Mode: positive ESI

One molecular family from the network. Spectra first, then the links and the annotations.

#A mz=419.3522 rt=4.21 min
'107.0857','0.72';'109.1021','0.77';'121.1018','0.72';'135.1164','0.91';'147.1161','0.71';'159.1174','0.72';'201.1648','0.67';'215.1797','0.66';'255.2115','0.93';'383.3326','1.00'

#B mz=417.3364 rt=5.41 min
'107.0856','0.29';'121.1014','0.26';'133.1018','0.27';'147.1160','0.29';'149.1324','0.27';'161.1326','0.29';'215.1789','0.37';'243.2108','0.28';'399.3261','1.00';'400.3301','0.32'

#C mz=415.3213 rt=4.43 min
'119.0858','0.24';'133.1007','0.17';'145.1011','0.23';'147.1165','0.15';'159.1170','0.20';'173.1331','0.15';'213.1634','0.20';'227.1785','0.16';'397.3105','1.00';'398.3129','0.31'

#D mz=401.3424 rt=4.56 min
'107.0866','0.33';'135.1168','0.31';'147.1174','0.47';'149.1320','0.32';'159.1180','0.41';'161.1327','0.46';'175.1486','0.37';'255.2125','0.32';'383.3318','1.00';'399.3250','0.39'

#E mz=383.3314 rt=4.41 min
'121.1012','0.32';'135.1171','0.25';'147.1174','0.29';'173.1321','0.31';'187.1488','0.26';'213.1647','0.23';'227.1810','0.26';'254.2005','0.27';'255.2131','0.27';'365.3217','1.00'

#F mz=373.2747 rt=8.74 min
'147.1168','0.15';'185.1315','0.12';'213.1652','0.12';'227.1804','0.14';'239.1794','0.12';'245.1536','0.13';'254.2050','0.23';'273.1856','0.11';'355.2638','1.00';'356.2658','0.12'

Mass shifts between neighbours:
C = E +O2 (31.9899)
B = C +H2 (2.0151)
C = D +O -H2 (13.9789)
C = F +C3H6 (42.0466)
A = D +H2O (18.0098)

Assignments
C: [M+H-2H2O]+ of trihydroxycholestanoic acid (C27H46O5); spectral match. CC(CCCC(C)C1CCC2C3C(O)CC4CC(O)CCC4(C)C3CC(O)C12C)C(=O)O. Compound class: Lipids and lipid-like molecules / Steroids and steroid derivatives.
E: Ion formula C27H43O+; adduct and structure open. Class: Steroids and steroid derivatives.
B: Ion formula C27H45O3+; adduct and structure open. Class: Steroids and steroid derivatives.
D: Fragment formulas: 383.3318 C27H43O+, 161.1327 C12H17+, 147.1174 C11H15+. Ion formula C27H45O2+; adduct and structure open. Class: Steroids and steroid derivatives. (p = 0.99)
F: Ion formula C24H37O3+; adduct and structure open.
A: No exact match. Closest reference: a known compound, CC(CCC(O)C(C)C(=O)O)C1CCC2C3C(O)CC4CC(O)CCC4(C)C3CCC12C ([M+H-H2O]+ 433.3312), shifted by -13.9793 (+H2 -O). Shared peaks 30, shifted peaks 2. Ion formula C27H47O3+. The link is tentative.
